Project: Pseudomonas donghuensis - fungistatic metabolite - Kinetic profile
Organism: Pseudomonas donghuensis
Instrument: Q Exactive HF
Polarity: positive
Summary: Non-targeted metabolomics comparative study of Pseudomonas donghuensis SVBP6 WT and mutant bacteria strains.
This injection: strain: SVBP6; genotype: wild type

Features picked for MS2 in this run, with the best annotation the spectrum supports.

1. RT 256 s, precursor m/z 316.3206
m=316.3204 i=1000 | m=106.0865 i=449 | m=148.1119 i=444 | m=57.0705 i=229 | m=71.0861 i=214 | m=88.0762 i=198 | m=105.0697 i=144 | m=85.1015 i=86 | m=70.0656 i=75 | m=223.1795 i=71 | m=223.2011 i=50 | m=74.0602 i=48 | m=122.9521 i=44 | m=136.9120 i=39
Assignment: Ion formula C19H42NO2+; adduct and structure open. Confidence 1.00.
Assigned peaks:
  m/z 57.0705 C4H9+
  m/z 71.0861 C5H11+
  m/z 85.1015 C6H13+
  m/z 316.3204 C19H42NO2+ (precursor)

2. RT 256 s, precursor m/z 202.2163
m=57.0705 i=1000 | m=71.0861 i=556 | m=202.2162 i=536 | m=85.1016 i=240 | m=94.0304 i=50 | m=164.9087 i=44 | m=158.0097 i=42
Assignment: Ion formula C12H28NO+; adduct and structure open. Confidence 1.00.
Assigned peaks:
  m/z 57.0705 C4H9+
  m/z 71.0861 C5H11+
  m/z 85.1016 C6H13+
  m/z 202.2162 C12H28NO+ (precursor)

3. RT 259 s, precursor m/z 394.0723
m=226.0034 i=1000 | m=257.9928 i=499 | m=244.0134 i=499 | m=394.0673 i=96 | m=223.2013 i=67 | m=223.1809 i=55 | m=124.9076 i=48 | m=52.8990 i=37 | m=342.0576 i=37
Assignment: Unassigned.

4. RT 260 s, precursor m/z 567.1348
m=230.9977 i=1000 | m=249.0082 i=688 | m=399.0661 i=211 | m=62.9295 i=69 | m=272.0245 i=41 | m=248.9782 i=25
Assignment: Unknown.

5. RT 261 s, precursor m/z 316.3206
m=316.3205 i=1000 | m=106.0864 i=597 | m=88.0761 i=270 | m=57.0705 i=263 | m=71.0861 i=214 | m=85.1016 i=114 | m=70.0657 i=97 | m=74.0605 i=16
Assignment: Ion formula C19H42NO2+; adduct and structure open. Confidence 1.00.
Assigned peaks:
  m/z 57.0705 C4H9+
  m/z 71.0861 C5H11+
  m/z 85.1016 C6H13+
  m/z 316.3205 C19H42NO2+ (precursor)

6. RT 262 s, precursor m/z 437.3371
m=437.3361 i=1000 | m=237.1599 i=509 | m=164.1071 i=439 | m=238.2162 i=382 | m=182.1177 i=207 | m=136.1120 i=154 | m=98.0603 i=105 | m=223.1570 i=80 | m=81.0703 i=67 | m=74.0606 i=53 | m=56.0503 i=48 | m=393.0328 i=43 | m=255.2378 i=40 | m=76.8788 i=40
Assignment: Likely formula C25H44N2O4 ([M+H]+, ion C25H45N2O4+). Confidence 0.70.
Assigned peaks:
  m/z 56.0503 C3H6N+
  m/z 74.0606 C3H8NO+
  m/z 81.0703 C6H9+
  m/z 98.0603 C5H8NO+
  m/z 136.1120 C9H14N+
  m/z 164.1071 C10H14NO+
  m/z 182.1177 C10H16NO2+
  m/z 223.1570 C13H21NO2+•
  m/z 237.1599 C13H21N2O2+
  m/z 238.2162 C15H28NO+
  m/z 437.3361 C25H45N2O4+ (precursor)

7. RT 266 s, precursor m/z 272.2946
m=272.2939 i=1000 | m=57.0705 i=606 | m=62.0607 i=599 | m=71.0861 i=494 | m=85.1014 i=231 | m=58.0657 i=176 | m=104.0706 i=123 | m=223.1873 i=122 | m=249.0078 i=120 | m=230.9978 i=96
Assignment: Likely formula C17H37NO ([M+H]+, ion C17H38NO+). Confidence 0.96.
Assigned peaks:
  m/z 57.0705 C4H9+
  m/z 58.0657 C3H8N+
  m/z 62.0607 C2H8NO+
  m/z 71.0861 C5H11+
  m/z 85.1014 C6H13+
  m/z 272.2939 C17H38NO+ (precursor)
Structure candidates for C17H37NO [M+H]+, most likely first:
  12% CCCCCCCCCCCCCC(C)NCCO (in silico)
  10% 2-pentadecoxyethanamine, CCCCCCCCCCCCCCCOCCN
  78% other

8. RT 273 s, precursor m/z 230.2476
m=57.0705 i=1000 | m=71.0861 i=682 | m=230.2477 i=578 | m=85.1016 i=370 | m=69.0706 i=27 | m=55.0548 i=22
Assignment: Ion formula C14H32NO+; adduct and structure open. Confidence 1.00.
Assigned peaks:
  m/z 57.0705 C4H9+
  m/z 71.0861 C5H11+
  m/z 85.1016 C6H13+
  m/z 230.2477 C14H32NO+ (precursor)

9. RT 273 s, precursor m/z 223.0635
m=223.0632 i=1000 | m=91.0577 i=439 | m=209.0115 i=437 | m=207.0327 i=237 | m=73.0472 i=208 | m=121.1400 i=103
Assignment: Unassigned.

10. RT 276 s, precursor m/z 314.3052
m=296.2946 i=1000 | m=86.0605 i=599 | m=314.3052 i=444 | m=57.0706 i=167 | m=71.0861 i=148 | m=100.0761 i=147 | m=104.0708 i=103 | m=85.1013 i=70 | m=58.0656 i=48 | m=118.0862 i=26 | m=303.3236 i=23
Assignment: Likely formula C19H39NO2 ([M+H]+, ion C19H40NO2+). Confidence 0.84.
Assigned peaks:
  m/z 57.0706 C4H9+
  m/z 58.0656 C3H8N+
  m/z 71.0861 C5H11+
  m/z 85.1013 C6H13+
  m/z 86.0605 C4H8NO+
  m/z 100.0761 C5H10NO+
  m/z 104.0708 C4H10NO2+
  m/z 296.2946 C19H38NO+
  m/z 314.3052 C19H40NO2+ (precursor)

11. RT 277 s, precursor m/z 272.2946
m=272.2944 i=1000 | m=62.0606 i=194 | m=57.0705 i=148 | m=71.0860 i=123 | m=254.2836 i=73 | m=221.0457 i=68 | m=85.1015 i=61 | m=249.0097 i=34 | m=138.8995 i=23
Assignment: Likely formula C17H37NO ([M+H]+, ion C17H38NO+). Confidence 0.96.
Assigned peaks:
  m/z 57.0705 C4H9+
  m/z 62.0606 C2H8NO+
  m/z 71.0860 C5H11+
  m/z 85.1015 C6H13+
  m/z 254.2836 C17H36N+
  m/z 272.2944 C17H38NO+ (precursor)
Structure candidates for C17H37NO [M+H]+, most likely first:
  12% CCCCCCCCCCCCCC(C)NCCO (in silico)
  10% 2-pentadecoxyethanamine, CCCCCCCCCCCCCCCOCCN
  78% other

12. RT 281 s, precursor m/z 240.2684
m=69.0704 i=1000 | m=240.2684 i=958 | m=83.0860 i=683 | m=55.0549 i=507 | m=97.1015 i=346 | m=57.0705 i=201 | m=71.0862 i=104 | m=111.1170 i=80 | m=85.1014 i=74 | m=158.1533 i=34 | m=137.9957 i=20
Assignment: Ion formula C16H34N+; adduct and structure open. Confidence 1.00.
Assigned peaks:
  m/z 55.0549 C4H7+
  m/z 57.0705 C4H9+
  m/z 69.0704 C5H9+
  m/z 71.0862 C5H11+
  m/z 83.0860 C6H11+
  m/z 85.1014 C6H13+
  m/z 97.1015 C7H13+
  m/z 111.1170 C8H15+
  m/z 240.2684 C16H34N+ (precursor)

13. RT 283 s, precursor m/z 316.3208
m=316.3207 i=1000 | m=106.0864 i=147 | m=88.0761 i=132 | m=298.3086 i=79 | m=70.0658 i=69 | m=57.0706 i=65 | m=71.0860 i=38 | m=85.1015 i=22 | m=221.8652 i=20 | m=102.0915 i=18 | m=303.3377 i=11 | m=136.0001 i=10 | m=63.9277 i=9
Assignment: Ion formula C19H42NO2+; adduct and structure open. Confidence 1.00.
Assigned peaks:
  m/z 57.0706 C4H9+
  m/z 71.0860 C5H11+
  m/z 85.1015 C6H13+
  m/z 316.3207 C19H42NO2+ (precursor)

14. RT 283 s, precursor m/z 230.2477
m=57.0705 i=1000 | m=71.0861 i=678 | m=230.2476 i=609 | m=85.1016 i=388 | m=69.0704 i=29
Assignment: Ion formula C14H32NO+; adduct and structure open. Confidence 1.00.
Assigned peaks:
  m/z 57.0705 C4H9+
  m/z 71.0861 C5H11+
  m/z 85.1016 C6H13+
  m/z 230.2476 C14H32NO+ (precursor)

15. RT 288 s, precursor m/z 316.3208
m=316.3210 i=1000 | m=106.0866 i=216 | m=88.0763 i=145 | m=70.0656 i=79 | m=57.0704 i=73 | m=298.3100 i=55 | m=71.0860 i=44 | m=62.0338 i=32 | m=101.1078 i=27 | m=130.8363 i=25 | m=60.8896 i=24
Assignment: Ion formula C19H42NO2+; adduct and structure open. Confidence 1.00.
Assigned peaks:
  m/z 57.0704 C4H9+
  m/z 71.0860 C5H11+
  m/z 298.3100 C19H40NO+
  m/z 316.3210 C19H42NO2+ (precursor)

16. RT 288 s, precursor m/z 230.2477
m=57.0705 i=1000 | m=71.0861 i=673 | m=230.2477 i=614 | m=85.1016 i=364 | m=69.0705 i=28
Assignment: Ion formula C14H32NO+; adduct and structure open. Confidence 1.00.
Assigned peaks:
  m/z 57.0705 C4H9+
  m/z 71.0861 C5H11+
  m/z 85.1016 C6H13+
  m/z 230.2477 C14H32NO+ (precursor)

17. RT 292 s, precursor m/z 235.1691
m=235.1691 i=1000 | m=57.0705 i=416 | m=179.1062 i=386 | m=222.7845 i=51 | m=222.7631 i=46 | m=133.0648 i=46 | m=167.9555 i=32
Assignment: Likely formula C15H22O2 ([M+H]+, ion C15H23O2+). Confidence 0.98.
Assigned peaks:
  m/z 57.0705 C4H9+
  m/z 133.0648 C9H9O+
  m/z 179.1062 C11H15O2+
  m/z 235.1691 C15H23O2+ (precursor)
Structure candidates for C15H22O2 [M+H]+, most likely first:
  30% 3,5-Ditert-butyl-4-hydroxybenzaldehyde, CC(C)(C)c1cc(C=O)cc(C(C)(C)C)c1O
  8% CCc1ccc(C(=O)OC(CC)C(C)C)cc1
  62% other

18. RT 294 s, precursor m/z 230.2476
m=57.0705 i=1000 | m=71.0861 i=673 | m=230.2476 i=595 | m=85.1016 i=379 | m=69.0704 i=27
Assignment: Ion formula C14H32NO+; adduct and structure open. Confidence 1.00.
Assigned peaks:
  m/z 57.0705 C4H9+
  m/z 71.0861 C5H11+
  m/z 85.1016 C6H13+
  m/z 230.2476 C14H32NO+ (precursor)

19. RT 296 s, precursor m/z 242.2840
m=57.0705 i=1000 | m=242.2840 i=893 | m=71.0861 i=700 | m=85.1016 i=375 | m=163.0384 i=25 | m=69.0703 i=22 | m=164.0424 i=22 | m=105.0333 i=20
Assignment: Ion formula C16H36N+; adduct and structure open. Class: Organonitrogen compounds. Confidence 1.00.
Assigned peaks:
  m/z 57.0705 C4H9+
  m/z 71.0861 C5H11+
  m/z 85.1016 C6H13+
  m/z 242.2840 C16H36N+ (precursor)

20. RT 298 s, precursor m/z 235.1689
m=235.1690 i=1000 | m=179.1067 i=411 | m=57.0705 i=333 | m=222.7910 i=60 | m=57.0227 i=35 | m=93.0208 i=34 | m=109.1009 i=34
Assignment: Likely formula C15H22O2 ([M+H]+, ion C15H23O2+). Confidence 0.97.
Assigned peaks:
  m/z 57.0705 C4H9+
  m/z 109.1009 C8H13+
  m/z 179.1067 C11H15O2+
  m/z 235.1690 C15H23O2+ (precursor)
Structure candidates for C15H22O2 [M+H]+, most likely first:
  35% 3,5-Ditert-butyl-4-hydroxybenzaldehyde, CC(C)(C)c1cc(C=O)cc(C(C)(C)C)c1O
  7% 3,5-Di-tert-butylsalicylaldehyde, CC(C)(C)c1cc(C=O)c(O)c(C(C)(C)C)c1
  58% other

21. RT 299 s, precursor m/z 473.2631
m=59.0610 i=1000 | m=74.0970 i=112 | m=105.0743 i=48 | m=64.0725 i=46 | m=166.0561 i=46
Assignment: No annotation.

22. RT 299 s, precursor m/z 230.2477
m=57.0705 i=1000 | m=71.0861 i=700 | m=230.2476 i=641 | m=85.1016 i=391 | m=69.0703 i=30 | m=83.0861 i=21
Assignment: Ion formula C14H32NO+; adduct and structure open. Confidence 1.00.
Assigned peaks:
  m/z 57.0705 C4H9+
  m/z 71.0861 C5H11+
  m/z 85.1016 C6H13+
  m/z 230.2476 C14H32NO+ (precursor)

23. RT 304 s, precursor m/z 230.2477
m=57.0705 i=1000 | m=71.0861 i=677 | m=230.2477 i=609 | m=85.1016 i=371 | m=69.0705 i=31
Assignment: Ion formula C14H32NO+; adduct and structure open. Confidence 1.00.
Assigned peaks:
  m/z 57.0705 C4H9+
  m/z 71.0861 C5H11+
  m/z 85.1016 C6H13+
  m/z 230.2477 C14H32NO+ (precursor)

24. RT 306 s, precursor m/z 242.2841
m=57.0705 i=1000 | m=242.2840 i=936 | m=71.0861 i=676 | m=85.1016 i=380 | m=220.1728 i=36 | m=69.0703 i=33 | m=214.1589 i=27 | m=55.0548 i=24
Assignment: Ion formula C16H36N+; adduct and structure open. Class: Organonitrogen compounds. Confidence 1.00.
Assigned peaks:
  m/z 57.0705 C4H9+
  m/z 71.0861 C5H11+
  m/z 85.1016 C6H13+
  m/z 242.2840 C16H36N+ (precursor)

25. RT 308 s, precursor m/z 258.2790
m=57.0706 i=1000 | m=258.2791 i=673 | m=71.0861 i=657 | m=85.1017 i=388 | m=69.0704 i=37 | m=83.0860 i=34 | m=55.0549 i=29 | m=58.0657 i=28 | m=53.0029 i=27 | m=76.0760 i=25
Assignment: Ion formula C16H36NO+; adduct and structure open. Confidence 1.00.
Assigned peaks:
  m/z 57.0706 C4H9+
  m/z 71.0861 C5H11+
  m/z 85.1017 C6H13+
  m/z 258.2791 C16H36NO+ (precursor)

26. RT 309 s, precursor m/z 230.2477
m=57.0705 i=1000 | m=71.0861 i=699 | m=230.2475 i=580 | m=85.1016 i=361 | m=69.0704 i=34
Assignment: Ion formula C14H32NO+; adduct and structure open. Confidence 1.00.
Assigned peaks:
  m/z 57.0705 C4H9+
  m/z 71.0861 C5H11+
  m/z 85.1016 C6H13+
  m/z 230.2475 C14H32NO+ (precursor)

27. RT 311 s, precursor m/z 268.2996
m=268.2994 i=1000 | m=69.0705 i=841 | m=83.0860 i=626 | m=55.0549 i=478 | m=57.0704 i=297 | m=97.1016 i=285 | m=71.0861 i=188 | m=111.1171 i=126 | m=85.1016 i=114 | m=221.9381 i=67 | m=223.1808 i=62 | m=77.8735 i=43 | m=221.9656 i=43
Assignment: Ion formula C18H38N+; adduct and structure open. Confidence 1.00.
Assigned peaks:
  m/z 55.0549 C4H7+
  m/z 57.0704 C4H9+
  m/z 69.0705 C5H9+
  m/z 71.0861 C5H11+
  m/z 83.0860 C6H11+
  m/z 85.1016 C6H13+
  m/z 97.1016 C7H13+
  m/z 111.1171 C8H15+
  m/z 268.2994 C18H38N+ (precursor)

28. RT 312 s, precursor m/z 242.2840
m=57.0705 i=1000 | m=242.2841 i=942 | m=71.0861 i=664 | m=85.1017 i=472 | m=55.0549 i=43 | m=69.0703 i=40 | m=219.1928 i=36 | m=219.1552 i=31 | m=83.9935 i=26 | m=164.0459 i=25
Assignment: Ion formula C16H36N+; adduct and structure open. Class: Organonitrogen compounds. Confidence 1.00.
Assigned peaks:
  m/z 55.0549 C4H7+
  m/z 57.0705 C4H9+
  m/z 69.0703 C5H9+
  m/z 71.0861 C5H11+
  m/z 85.1017 C6H13+
  m/z 242.2841 C16H36N+ (precursor)

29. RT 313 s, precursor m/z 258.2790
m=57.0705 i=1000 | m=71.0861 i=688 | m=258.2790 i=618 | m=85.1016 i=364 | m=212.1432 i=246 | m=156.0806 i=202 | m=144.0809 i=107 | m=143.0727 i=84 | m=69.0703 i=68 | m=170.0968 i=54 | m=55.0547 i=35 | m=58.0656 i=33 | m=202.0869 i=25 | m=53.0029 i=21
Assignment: Ion formula C16H36NO+; adduct and structure open. Confidence 1.00.
Assigned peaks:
  m/z 57.0705 C4H9+
  m/z 69.0703 C5H9+
  m/z 71.0861 C5H11+
  m/z 85.1016 C6H13+
  m/z 258.2790 C16H36NO+ (precursor)

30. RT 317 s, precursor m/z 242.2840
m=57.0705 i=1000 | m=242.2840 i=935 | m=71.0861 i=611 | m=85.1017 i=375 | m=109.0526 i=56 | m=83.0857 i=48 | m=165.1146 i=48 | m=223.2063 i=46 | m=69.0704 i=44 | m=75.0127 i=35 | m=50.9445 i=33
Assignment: Ion formula C16H36N+; adduct and structure open. Class: Organonitrogen compounds. Confidence 1.00.
Assigned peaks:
  m/z 57.0705 C4H9+
  m/z 69.0704 C5H9+
  m/z 71.0861 C5H11+
  m/z 83.0857 C6H11+
  m/z 85.1017 C6H13+
  m/z 242.2840 C16H36N+ (precursor)
